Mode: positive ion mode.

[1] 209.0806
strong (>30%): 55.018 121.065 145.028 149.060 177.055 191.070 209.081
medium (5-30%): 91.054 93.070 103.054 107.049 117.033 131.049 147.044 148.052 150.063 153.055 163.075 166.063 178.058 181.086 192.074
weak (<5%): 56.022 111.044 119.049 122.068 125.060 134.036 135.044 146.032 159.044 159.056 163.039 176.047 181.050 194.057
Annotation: [M+H]+ of Sinapaldehyde (C11H12O4); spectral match. COc1cc(C=CC=O)cc(OC)c1O No standard was run, so an isomer is possible. (Phenols). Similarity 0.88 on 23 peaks. Observed at 119 s.
Assigned peaks: 209.081: C11H13O4+ precursor | 191.070: C11H11O3+ | 177.055: C10H9O3+ feruloyl acylium | 159.044: C10H7O2+ | 153.055: C8H9O3+ from *c1cc(OC)c(O)c(OC)c1 | 149.060: C9H9O2+ | 147.044: C9H7O2+ coumaroyl acylium | 145.028: C9H5O2+ | 131.049: C9H7O+ | 119.049: C8H7O+ | 117.033: C8H5O+ | 107.049: C7H7O+ | 103.054: C8H7+ | 93.070: C7H9+ | 91.054: C7H7+ benzyl/tropylium | 55.018: C3H3O+

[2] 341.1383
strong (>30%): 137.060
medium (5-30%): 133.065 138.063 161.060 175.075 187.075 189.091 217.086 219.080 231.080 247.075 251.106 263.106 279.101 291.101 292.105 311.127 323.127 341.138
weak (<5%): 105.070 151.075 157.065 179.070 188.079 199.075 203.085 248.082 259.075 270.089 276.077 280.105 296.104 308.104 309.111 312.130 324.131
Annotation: The ion is C20H21O5+. Estimated probability 1.00. Observed at 120 s.
Assigned peaks: 341.138: C20H21O5+ precursor | 323.127: C20H19O4+ | 311.127: C19H19O4+ | 291.101: C19H15O3+ | 279.101: C18H15O3+ | 263.106: C18H15O2+ | 259.075: C18H11O2+ | 251.106: C17H15O2+ | 247.075: C17H11O2+ | 231.080: C17H11O+ | 219.080: C16H11O+ | 217.086: C13H13O3+ | 189.091: C12H13O2+ | 187.075: C12H11O2+ | 175.075: C11H11O2+ | 161.060: C10H9O2+ | 133.065: C9H9O+

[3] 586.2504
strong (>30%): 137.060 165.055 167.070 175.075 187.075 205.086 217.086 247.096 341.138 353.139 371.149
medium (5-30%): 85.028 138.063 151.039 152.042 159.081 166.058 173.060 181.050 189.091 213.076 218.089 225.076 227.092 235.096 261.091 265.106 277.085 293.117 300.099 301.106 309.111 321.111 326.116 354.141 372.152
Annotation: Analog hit: Olivil 4'-O-glucoside | COc1cc(C2OCC(O)(Cc3ccc(OC4OC(CO)C(O)C(O)C4O)c(OC)c3)C2CO)ccc1O | [M+NH4]+ | delta +30.0106 | +CH2O. Ion C27H40NO13+, neutral C27H36O13. The formula is firmer than the structure. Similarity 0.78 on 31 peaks. Observed at 117 s.
Assigned peaks: 321.111: C20H17O4+ | 309.111: C19H17O4+ | 300.099: C17H16O5+• | 293.117: C19H17O3+ | 277.085: C18H13O3+ | 261.091: C18H13O2+ | 247.096: C14H15O4+ | 235.096: C13H15O4+ | 217.086: C13H13O3+ | 205.086: C12H13O3+ | 189.091: C12H13O2+ | 187.075: C12H11O2+ | 175.075: C11H11O2+ | 167.070: C9H11O3+ | 159.081: C11H11O+ | 85.028: C4H5O2+

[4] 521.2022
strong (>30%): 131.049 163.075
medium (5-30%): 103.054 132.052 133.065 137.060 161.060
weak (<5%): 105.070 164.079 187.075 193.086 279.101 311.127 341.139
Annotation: The ion is C26H33O11+. Estimated probability 1.00. Observed at 112 s.
Assigned peaks: 193.086: C11H13O3+ | 163.075: C10H11O2+ | 161.060: C10H9O2+ | 133.065: C9H9O+ | 131.049: C9H7O+ | 105.070: C8H9+ | 103.054: C8H7+

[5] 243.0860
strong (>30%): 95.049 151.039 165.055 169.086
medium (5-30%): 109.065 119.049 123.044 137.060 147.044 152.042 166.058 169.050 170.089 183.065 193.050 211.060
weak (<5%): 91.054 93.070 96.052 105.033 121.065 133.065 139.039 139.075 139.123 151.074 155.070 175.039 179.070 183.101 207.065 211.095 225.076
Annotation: Likely formula C11H14O6 ([M+H]+, ion C11H15O6+). Estimated probability 0.99. Observed at 115 s.
Assigned peaks: 225.076: C11H13O5+ | 211.060: C10H11O5+ | 193.050: C10H9O4+ | 183.065: C9H11O4+ | 179.070: C10H11O3+ | 169.086: C9H13O3+ | 169.050: C8H9O4+ | 165.055: C9H9O3+ | 151.039: C8H7O3+ | 147.044: C9H7O2+ | 139.075: C8H11O2+ | 123.044: C7H7O2+ | 119.049: C8H7O+ | 109.065: C7H9O+ | 105.033: C7H5O+ | 95.049: C6H7O+ | 91.054: C7H7+

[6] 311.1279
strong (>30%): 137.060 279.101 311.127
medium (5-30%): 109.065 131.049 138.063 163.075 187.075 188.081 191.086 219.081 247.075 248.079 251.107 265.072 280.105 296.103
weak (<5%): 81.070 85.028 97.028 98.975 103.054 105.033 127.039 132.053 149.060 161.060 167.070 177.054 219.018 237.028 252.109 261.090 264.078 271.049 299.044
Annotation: The ion is C19H19O4+. Estimated probability 0.99. Observed at 117 s.
Assigned peaks: 311.127: C19H19O4+ precursor | 279.101: C18H15O3+ | 261.090: C18H13O2+ | 251.107: C17H15O2+ | 247.075: C17H11O2+ | 219.081: C16H11O+ | 191.086: C15H11+ | 187.075: C12H11O2+ | 163.075: C10H11O2+ | 131.049: C9H7O+ | 109.065: C7H9O+ | 103.054: C8H7+ | 97.028: C5H5O2+ | 85.028: C4H5O2+

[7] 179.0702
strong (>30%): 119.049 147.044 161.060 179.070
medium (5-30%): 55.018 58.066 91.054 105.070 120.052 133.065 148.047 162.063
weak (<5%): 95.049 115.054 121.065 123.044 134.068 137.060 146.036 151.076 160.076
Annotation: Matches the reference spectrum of Coniferyl aldehyde. Formula C10H10O3, ion [M+H]+, structure c1cc(C=CC=O)cc(OC)c1O. A positional isomer or stereoisomer could give the same spectrum. Belongs to Benzenoids / Phenols. Observed at 109 s.
Assigned peaks: 179.070: C10H11O3+ precursor | 161.060: C10H9O2+ | 151.076: C9H11O2+ | 147.044: C9H7O2+ coumaroyl acylium | 133.065: C9H9O+ | 123.044: C7H7O2+ from *c1ccc(O)c(OC)c1 | 119.049: C8H7O+ | 115.054: C9H7+ | 105.070: C8H9+ | 95.049: C6H7O+ | 91.054: C7H7+ benzyl/tropylium | 55.018: C3H3O+

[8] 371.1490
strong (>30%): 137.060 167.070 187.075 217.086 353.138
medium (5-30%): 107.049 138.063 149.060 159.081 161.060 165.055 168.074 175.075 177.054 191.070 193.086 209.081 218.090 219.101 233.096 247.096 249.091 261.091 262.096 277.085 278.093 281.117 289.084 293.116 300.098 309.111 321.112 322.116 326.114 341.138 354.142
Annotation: The ion is C21H23O6+. Estimated probability 1.00. Observed at 122 s.
Assigned peaks: 353.138: C21H21O5+ | 341.138: C20H21O5+ | 326.114: C19H18O5+• | 321.112: C20H17O4+ | 309.111: C19H17O4+ | 293.116: C19H17O3+ | 289.084: C19H13O3+ | 281.117: C18H17O3+ | 277.085: C18H13O3+ | 261.091: C18H13O2+ | 249.091: C17H13O2+ | 247.096: C14H15O4+ | 233.096: C17H13O+ | 219.101: C13H15O3+ | 217.086: C13H13O3+ | 209.081: C11H13O4+ | 193.086: C11H13O3+ | 191.070: C11H11O3+ | 187.075: C12H11O2+ | 177.054: C10H9O3+ | 175.075: C11H11O2+ | 167.070: C9H11O3+ | 165.055: C9H9O3+ | 161.060: C10H9O2+ | 159.081: C11H11O+ | 149.060: C9H9O2+ | 107.049: C7H7O+

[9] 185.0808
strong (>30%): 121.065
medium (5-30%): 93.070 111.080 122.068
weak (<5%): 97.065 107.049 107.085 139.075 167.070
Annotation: Likely formula C9H12O4 ([M+H]+, ion C9H13O4+). Estimated probability 0.86. Observed at 110 s.
Assigned peaks: 167.070: C9H11O3+ | 111.080: C7H11O+ | 97.065: C6H9O+ | 93.070: C7H9+

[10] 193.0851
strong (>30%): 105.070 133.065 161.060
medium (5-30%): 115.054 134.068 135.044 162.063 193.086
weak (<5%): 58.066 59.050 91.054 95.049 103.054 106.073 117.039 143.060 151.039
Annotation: The ion is C11H13O3+. Likely class: Phenols. Estimated probability 1.00. Observed at 109 s.
Assigned peaks: 193.086: C11H13O3+ precursor | 161.060: C10H9O2+ | 135.044: C8H7O2+ | 133.065: C9H9O+ | 115.054: C9H7+ | 105.070: C8H9+

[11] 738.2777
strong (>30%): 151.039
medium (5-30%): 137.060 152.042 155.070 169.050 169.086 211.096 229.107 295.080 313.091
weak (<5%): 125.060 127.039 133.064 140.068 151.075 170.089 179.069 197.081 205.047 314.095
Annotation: No annotation. Observed at 124 s.

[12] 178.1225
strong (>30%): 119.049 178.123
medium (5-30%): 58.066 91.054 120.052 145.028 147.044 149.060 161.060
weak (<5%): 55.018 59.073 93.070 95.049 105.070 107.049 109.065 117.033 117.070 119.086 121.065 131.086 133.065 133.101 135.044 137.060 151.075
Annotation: The ion is C11H16NO+. Estimated probability 1.00. Observed at 116 s.
Possible structures for C11H16NO [M]+ (probability): (2-formylphenyl)methyl-trimethylazanium, C[N+](C)(C)Cc1ccccc1C=O: 0.16 | trimethyl(phenacyl)azanium, C[N+](C)(C)CC(=O)c1ccccc1: 0.09 | (3-formylphenyl)methyl-trimethylazanium, C[N+](C)(C)Cc1cccc(C=O)c1: 0.06 | none of these: 0.69
Assigned peaks: 178.123: C11H16NO+ precursor | 133.065: C9H9O+ | 119.049: C8H7O+ | 105.070: C8H9+ | 91.054: C7H7+ | 58.066: C3H8N+

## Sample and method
Species: Mus musculus
Mass spectrometer: Q Exactive
Study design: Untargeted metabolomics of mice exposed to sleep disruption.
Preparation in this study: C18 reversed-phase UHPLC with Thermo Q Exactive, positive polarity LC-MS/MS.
Treatment: sleep disruption (group not specified)
Strain: C57BL/6N
Method: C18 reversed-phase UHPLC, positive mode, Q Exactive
Dataset: ONR MouseStudy
MassIVE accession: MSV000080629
